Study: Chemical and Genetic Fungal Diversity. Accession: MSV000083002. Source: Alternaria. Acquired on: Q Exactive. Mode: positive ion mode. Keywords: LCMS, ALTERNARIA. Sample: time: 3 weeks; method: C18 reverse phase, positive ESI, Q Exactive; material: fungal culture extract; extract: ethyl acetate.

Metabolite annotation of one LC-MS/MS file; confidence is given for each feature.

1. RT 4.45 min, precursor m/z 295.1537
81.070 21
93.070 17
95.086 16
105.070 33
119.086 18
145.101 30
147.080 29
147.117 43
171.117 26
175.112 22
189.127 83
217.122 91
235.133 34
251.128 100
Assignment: Likely formula C16H22O5 ([M+H]+, ion C16H23O5+). (p = 0.92).
Peak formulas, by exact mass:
  81.070 C6H9+
  93.070 C7H9+
  95.086 C7H11+
  105.070 C8H9+
  119.086 C9H11+
  145.101 C11H13+
  147.080 C10H11O+
  171.117 C13H15+
  175.112 C12H15O+
  189.127 C13H17O+
  217.122 C14H17O2+ (loss of C2H6O3)
  235.133 C14H19O3+ (loss of C2H4O2)
  251.128 C14H19O4+ (loss of C2H4O)

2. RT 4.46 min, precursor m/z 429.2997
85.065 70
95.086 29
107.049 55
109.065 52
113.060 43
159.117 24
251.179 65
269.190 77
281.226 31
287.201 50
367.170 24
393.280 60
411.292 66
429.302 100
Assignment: The ion is C27H41O4+. (p = 1.00).
Peak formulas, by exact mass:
  85.065 C5H9O+
  95.086 C7H11+
  107.049 C7H7O+
  109.065 C7H9O+
  113.060 C6H9O2+
  159.117 C12H15+
  251.179 C19H23+
  269.190 C19H25O+
  281.226 C21H29+
  287.201 C19H27O2+
  393.280 C27H37O2+ (loss of 2 H2O)
  429.302 C27H41O4+ precursor

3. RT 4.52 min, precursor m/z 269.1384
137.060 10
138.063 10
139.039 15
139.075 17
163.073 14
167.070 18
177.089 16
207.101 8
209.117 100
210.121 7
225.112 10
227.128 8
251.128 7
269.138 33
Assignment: Likely formula C14H20O5 ([M+H]+, ion C14H21O5+). (p = 0.99).
Peak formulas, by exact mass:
  137.060 C8H9O2+
  139.039 C7H7O3+
  139.075 C8H11O2+
  167.070 C9H11O3+
  207.101 C12H15O3+ (loss of C2H6O2)
  209.117 C12H17O3+ (loss of C2H4O2)
  225.112 C12H17O4+ (loss of C2H4O)
  227.128 C12H19O4+ (loss of C2H2O)
  251.128 C14H19O4+ (loss of H2O)
  269.138 C14H21O5+ precursor

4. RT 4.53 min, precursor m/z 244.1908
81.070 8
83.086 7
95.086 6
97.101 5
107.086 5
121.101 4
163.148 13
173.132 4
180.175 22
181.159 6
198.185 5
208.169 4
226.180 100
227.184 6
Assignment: Likely formula C13H25NO3 ([M+H]+, ion C13H26NO3+). Likely class: Fatty Acyls. (p = 0.99).
Chance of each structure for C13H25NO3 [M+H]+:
  13-amino-13-oxotridecanoic acid, NC(=O)CCCCCCCCCCCC(=O)O (in silico): 21%
  not listed: 79%
Peak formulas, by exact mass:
  81.070 C6H9+
  83.086 C6H11+
  95.086 C7H11+
  97.101 C7H13+
  107.086 C8H11+
  163.148 C12H19+ (loss of CH7NO3)
  180.175 C12H22N+ (loss of CH2O2 + H2O)
  181.159 C12H21O+ (loss of CH5NO2)
  198.185 C12H24NO+ (loss of CH2O2)
  208.169 C13H22NO+ (loss of 2 H2O)
  226.180 C13H24NO2+ (loss of H2O)

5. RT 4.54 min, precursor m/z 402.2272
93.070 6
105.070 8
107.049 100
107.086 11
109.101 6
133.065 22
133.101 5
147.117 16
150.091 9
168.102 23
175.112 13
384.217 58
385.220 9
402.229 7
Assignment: The ion is C23H32NO5+. (p = 1.00).
Peak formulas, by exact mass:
  93.070 C7H9+
  105.070 C8H9+
  107.049 C7H7O+
  107.086 C8H11+
  109.101 C8H13+
  133.065 C9H9O+
  150.091 C9H12NO+
  168.102 C9H14NO2+
  175.112 C12H15O+
  384.217 C23H30NO4+ (loss of H2O)
  402.229 C23H32NO5+ precursor

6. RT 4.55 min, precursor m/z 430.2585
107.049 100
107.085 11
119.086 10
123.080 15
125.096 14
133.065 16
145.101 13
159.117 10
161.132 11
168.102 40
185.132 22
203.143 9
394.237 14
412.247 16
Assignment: The ion is C25H36NO5+. (p = 1.00).
Peak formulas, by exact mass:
  107.049 C7H7O+
  107.085 C8H11+
  119.086 C9H11+
  123.080 C8H11O+
  125.096 C8H13O+
  133.065 C9H9O+
  145.101 C11H13+
  159.117 C12H15+
  161.132 C12H17+
  168.102 C9H14NO2+
  185.132 C14H17+
  203.143 C14H19O+
  394.237 C25H32NO3+ (loss of 2 H2O)
  412.247 C25H34NO4+ (loss of H2O)

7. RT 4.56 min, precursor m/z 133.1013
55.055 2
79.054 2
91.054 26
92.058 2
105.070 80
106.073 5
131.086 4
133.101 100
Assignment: The ion is C10H13+. (p = 1.00).
Peak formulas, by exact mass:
  91.054 C7H7+ (loss of C3H6)
  105.070 C8H9+ (loss of C2H4)

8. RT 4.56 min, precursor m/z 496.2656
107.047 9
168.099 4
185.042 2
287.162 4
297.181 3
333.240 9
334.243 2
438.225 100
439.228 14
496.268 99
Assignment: No confident match or formula.

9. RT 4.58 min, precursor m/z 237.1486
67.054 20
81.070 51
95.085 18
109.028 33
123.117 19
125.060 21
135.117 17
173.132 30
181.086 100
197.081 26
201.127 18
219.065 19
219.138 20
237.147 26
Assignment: The ion is C14H21O3+. (p = 0.99).
Peak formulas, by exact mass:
  67.054 C5H7+
  81.070 C6H9+
  95.085 C7H11+
  109.028 C6H5O2+
  123.117 C9H15+
  125.060 C7H9O2+
  173.132 C13H17+ (loss of CH2O2 + H2O)
  181.086 C10H13O3+ (loss of C4H8)
  201.127 C14H17O+ (loss of 2 H2O)
  219.138 C14H19O2+ (loss of H2O)
  237.147 C14H21O3+ precursor

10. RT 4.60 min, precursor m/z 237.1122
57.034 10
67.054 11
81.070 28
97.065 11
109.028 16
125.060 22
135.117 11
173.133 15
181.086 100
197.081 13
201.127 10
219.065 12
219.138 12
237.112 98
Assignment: The ion is C13H17O4+. (p = 0.99).
Peak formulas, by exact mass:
  57.034 C3H5O+
  67.054 C5H7+
  81.070 C6H9+
  97.065 C6H9O+
  109.028 C6H5O2+
  125.060 C7H9O2+
  181.086 C10H13O3+ (loss of C3H4O)
  197.081 C10H13O4+ (loss of C3H4)
  237.112 C13H17O4+ precursor

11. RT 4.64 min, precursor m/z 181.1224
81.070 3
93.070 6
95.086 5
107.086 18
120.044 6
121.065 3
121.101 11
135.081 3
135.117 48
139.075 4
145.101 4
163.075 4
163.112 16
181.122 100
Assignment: Neutral formula C11H16O2 ([M+H]+); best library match Dihydroactinidiolide, SMILES CC1(C)CCCC2(C)OC(=O)C=C12. Compound class: Benzofurans.
Peak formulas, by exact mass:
  81.070 C6H9+
  93.070 C7H9+ (loss of C4H8O2)
  95.086 C7H11+ (loss of C4H6O2)
  107.086 C8H11+ (loss of C3H6O2)
  121.065 C8H9O+ (loss of C3H8O)
  139.075 C8H11O2+ (loss of C3H6)
  145.101 C11H13+ (loss of 2 H2O)
  163.112 C11H15O+ (loss of H2O)
  181.122 C11H17O2+ precursor

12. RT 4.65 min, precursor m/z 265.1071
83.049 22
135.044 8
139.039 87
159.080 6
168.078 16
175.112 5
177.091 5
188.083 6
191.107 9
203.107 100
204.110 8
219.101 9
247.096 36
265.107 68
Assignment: The ion is C14H17O5+. (p = 1.00).
Peak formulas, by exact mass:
  83.049 C5H7O+
  135.044 C8H7O2+
  139.039 C7H7O3+
  159.080 C11H11O+
  168.078 C9H12O3+•
  175.112 C12H15O+ (loss of C2H2O4)
  177.091 C11H13O2+ (loss of C3H4O3)
  191.107 C12H15O2+ (loss of C2H2O3)
  203.107 C13H15O2+ (loss of CH2O3)
  219.101 C13H15O3+ (loss of CH2O2)
  247.096 C14H15O4+ (loss of H2O)
  265.107 C14H17O5+ precursor

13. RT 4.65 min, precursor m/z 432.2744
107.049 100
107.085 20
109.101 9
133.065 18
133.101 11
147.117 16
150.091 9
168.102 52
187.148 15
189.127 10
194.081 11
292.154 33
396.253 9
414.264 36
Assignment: The ion is C25H38NO5+. Likely class: Benzene and substituted derivatives. (p = 1.00).
Peak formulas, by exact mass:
  107.049 C7H7O+
  107.085 C8H11+
  109.101 C8H13+
  133.065 C9H9O+
  150.091 C9H12NO+
  168.102 C9H14NO2+
  187.148 C14H19+
  189.127 C13H17O+
  194.081 C10H12NO3+
  292.154 C16H22NO4+
  396.253 C25H34NO3+ (loss of 2 H2O)
  414.264 C25H36NO4+ (loss of H2O)

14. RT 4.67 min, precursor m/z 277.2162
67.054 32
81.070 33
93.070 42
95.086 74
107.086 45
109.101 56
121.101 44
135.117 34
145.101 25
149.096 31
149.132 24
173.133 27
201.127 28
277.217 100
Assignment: The ion is C18H29O2+. Likely class: Fatty Acyls. (p = 1.00).
Peak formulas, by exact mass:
  67.054 C5H7+
  81.070 C6H9+
  93.070 C7H9+
  95.086 C7H11+
  107.086 C8H11+
  109.101 C8H13+
  145.101 C11H13+
  149.096 C10H13O+
  149.132 C11H17+
  173.133 C13H17+
  277.217 C18H29O2+ precursor

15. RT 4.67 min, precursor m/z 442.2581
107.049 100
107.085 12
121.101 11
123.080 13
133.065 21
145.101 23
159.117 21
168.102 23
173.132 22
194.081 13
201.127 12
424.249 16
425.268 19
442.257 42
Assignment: The ion is C26H36NO5+. (p = 0.98).
Peak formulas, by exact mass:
  107.049 C7H7O+
  107.085 C8H11+
  123.080 C8H11O+
  133.065 C9H9O+
  145.101 C11H13+
  159.117 C12H15+
  168.102 C9H14NO2+
  173.132 C13H17+
  194.081 C10H12NO3+
  201.127 C14H17O+
  424.249 C26H34NO4+ (loss of H2O)
  442.257 C26H36NO5+ precursor

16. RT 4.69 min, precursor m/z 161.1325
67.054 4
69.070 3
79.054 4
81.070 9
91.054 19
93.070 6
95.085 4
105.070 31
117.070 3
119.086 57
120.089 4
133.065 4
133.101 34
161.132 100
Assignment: The ion is C12H17+. (p = 0.99).
Peak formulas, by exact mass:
  67.054 C5H7+ (loss of C7H10)
  69.070 C5H9+ (loss of C7H8)
  79.054 C6H7+ (loss of C6H10)
  81.070 C6H9+ (loss of C6H8)
  91.054 C7H7+ (loss of C5H10)
  93.070 C7H9+ (loss of C5H8)
  95.085 C7H11+ (loss of C5H6)
  105.070 C8H9+ (loss of C4H8)
  117.070 C9H9+ (loss of C3H8)
  119.086 C9H11+ (loss of C3H6)
  161.132 C12H17+ precursor

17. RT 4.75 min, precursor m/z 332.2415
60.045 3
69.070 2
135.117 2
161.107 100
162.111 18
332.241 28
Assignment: Not annotated.

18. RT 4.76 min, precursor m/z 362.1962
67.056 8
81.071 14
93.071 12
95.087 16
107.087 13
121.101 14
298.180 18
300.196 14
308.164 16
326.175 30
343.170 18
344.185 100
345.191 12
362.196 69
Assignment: The ion is C20H28NO5+. (p = 0.99).
Peak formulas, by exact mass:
  298.180 C19H24NO2+ (loss of CH2O2 + H2O)
  300.196 C19H26NO2+ (loss of CH2O3)
  308.164 C20H22NO2+ (loss of 3 H2O)
  326.175 C20H24NO3+ (loss of 2 H2O)
  344.185 C20H26NO4+ (loss of H2O)
  362.196 C20H28NO5+ precursor

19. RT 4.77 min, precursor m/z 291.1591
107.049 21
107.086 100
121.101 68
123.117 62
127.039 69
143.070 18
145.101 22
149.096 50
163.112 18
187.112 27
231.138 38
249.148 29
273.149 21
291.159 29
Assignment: The ion is C17H23O4+. (p = 1.00).
Peak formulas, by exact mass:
  107.049 C7H7O+
  107.086 C8H11+
  123.117 C9H15+
  127.039 C6H7O3+
  143.070 C7H11O3+
  145.101 C11H13+
  149.096 C10H13O+
  163.112 C11H15O+
  187.112 C13H15O+
  231.138 C15H19O2+ (loss of C2H4O2)
  249.148 C15H21O3+ (loss of C2H2O)
  273.149 C17H21O3+ (loss of H2O)
  291.159 C17H23O4+ precursor

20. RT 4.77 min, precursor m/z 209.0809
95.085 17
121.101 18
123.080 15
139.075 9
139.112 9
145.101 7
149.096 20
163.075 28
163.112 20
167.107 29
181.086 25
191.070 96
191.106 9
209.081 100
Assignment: The ion is C11H13O4+. (p = 1.00).
Peak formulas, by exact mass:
  95.085 C7H11+
  123.080 C8H11O+ (loss of C3H2O3)
  139.075 C8H11O2+ (loss of C3H2O2)
  163.075 C10H11O2+ (loss of CH2O2)
  181.086 C10H13O3+ (loss of CO)
  191.070 C11H11O3+ (loss of H2O)
  209.081 C11H13O4+ precursor

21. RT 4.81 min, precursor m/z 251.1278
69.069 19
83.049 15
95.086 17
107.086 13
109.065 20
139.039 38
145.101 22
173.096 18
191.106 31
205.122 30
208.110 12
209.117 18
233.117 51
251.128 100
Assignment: The ion is C14H19O4+. (p = 1.00).
Peak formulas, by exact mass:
  69.069 C5H9+
  83.049 C5H7O+
  95.086 C7H11+
  107.086 C8H11+
  109.065 C7H9O+
  139.039 C7H7O3+
  145.101 C11H13+
  173.096 C12H13O+ (loss of C2H6O3)
  191.106 C12H15O2+ (loss of C2H4O2)
  205.122 C13H17O2+ (loss of CH2O2)
  208.110 C12H16O3+•
  209.117 C12H17O3+ (loss of C2H2O)
  233.117 C14H17O3+ (loss of H2O)
  251.128 C14H19O4+ precursor

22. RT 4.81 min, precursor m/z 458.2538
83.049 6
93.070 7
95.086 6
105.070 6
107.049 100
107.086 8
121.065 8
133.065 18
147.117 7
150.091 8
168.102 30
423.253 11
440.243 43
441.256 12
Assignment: Best ion formula, uncertain: C26H36NO6+. (p = 0.78).
Peak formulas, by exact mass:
  83.049 C5H7O+
  93.070 C7H9+
  95.086 C7H11+
  105.070 C8H9+
  107.049 C7H7O+
  107.086 C8H11+
  121.065 C8H9O+
  133.065 C9H9O+
  150.091 C9H12NO+
  168.102 C9H14NO2+
  440.243 C26H34NO5+ (loss of H2O)

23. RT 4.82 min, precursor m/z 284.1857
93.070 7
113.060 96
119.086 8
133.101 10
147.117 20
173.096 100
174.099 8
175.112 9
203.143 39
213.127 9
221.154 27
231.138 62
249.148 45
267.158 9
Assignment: Likely formula C15H22O4 ([M+NH4]+, ion C15H26NO4+). (p = 1.00).
Peak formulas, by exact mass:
  93.070 C7H9+
  113.060 C6H9O2+
  119.086 C9H11+
  173.096 C12H13O+
  175.112 C12H15O+
  203.143 C14H19O+ (loss of CH7NO3)
  213.127 C15H17O+ (loss of H9NO3)
  221.154 C14H21O2+ (loss of CH5NO2)
  231.138 C15H19O2+ (loss of 2 H2O + NH3)
  249.148 C15H21O3+ (loss of H2O + NH3)
  267.158 C15H23O4+ (loss of NH3)

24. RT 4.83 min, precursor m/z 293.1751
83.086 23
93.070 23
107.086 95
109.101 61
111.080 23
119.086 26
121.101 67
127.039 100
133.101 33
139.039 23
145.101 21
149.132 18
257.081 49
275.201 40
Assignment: The ion is C17H25O4+. (p = 0.98).
Peak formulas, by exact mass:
  83.086 C6H11+
  93.070 C7H9+
  107.086 C8H11+
  109.101 C8H13+
  111.080 C7H11O+
  119.086 C9H11+
  127.039 C6H7O3+
  139.039 C7H7O3+
  145.101 C11H13+
  149.132 C11H17+

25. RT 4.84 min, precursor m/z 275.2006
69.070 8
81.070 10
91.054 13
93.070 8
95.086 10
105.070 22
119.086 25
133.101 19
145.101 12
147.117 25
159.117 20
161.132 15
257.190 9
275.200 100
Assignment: The ion is C18H27O2+. Likely class: Fatty Acyls. (p = 1.00).
Peak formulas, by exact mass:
  69.070 C5H9+
  81.070 C6H9+
  91.054 C7H7+
  93.070 C7H9+
  95.086 C7H11+
  105.070 C8H9+
  119.086 C9H11+
  145.101 C11H13+
  159.117 C12H15+
  161.132 C12H17+
  257.190 C18H25O+ (loss of H2O)
  275.200 C18H27O2+ precursor

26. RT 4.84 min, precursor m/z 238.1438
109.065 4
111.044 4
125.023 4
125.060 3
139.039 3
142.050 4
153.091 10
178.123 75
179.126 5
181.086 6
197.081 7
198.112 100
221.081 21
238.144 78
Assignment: The ion is C13H20NO3+. (p = 1.00).
Peak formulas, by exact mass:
  125.023 C6H5O3+
  142.050 C6H8NO3+ (loss of C7H12)
  153.091 C9H13O2+ (loss of C4H7NO)
  178.123 C11H16NO+ (loss of C2H4O2)
  181.086 C10H13O3+ (loss of C3H7N)
  198.112 C10H16NO3+ (loss of C3H4)
  238.144 C13H20NO3+ precursor

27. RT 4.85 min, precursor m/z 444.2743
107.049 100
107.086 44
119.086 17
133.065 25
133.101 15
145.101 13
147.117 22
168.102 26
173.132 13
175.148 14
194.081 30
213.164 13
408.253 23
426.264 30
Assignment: The ion is C26H38NO5+. (p = 1.00).
Peak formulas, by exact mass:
  107.049 C7H7O+
  107.086 C8H11+
  119.086 C9H11+
  133.065 C9H9O+
  145.101 C11H13+
  168.102 C9H14NO2+
  173.132 C13H17+
  175.148 C13H19+
  194.081 C10H12NO3+
  213.164 C16H21+
  408.253 C26H34NO3+ (loss of 2 H2O)
  426.264 C26H36NO4+ (loss of H2O)

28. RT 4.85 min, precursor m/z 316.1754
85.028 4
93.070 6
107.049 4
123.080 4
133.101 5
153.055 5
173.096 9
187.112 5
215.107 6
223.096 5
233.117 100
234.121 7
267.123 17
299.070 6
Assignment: Likely formula C15H22O6 ([M+NH4]+, ion C15H26NO6+). (p = 0.96).
Peak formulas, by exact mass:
  93.070 C7H9+
  123.080 C8H11O+
  153.055 C8H9O3+
  173.096 C12H13O+
  187.112 C13H15O+
  215.107 C14H15O2+
  223.096 C12H15O4+ (loss of C3H11NO2)
  233.117 C14H17O3+ (loss of CH9NO3)
  267.123 C14H19O5+ (loss of CH7NO)

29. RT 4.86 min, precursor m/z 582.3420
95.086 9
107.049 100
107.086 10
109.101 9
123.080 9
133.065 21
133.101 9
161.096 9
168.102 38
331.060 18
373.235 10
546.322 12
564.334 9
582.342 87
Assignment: Best ion formula, uncertain: C34H48NO7+. (p = 0.77).
Peak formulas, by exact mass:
  95.086 C7H11+
  107.049 C7H7O+
  107.086 C8H11+
  109.101 C8H13+
  123.080 C8H11O+
  133.065 C9H9O+
  161.096 C11H13O+
  168.102 C9H14NO2+
  546.322 C34H44NO5+ (loss of 2 H2O)
  564.334 C34H46NO6+ (loss of H2O)
  582.342 C34H48NO7+ precursor

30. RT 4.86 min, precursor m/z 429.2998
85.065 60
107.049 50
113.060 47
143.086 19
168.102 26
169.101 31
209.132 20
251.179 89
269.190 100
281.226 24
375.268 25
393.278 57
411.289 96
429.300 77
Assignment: The ion is C27H41O4+. (p = 1.00).
Peak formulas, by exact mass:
  85.065 C5H9O+
  107.049 C7H7O+
  113.060 C6H9O2+
  143.086 C11H11+
  169.101 C13H13+
  209.132 C16H17+
  251.179 C19H23+
  269.190 C19H25O+
  281.226 C21H29+
  375.268 C27H35O+ (loss of 3 H2O)
  393.278 C27H37O2+ (loss of 2 H2O)
  411.289 C27H39O3+ (loss of H2O)
  429.300 C27H41O4+ precursor
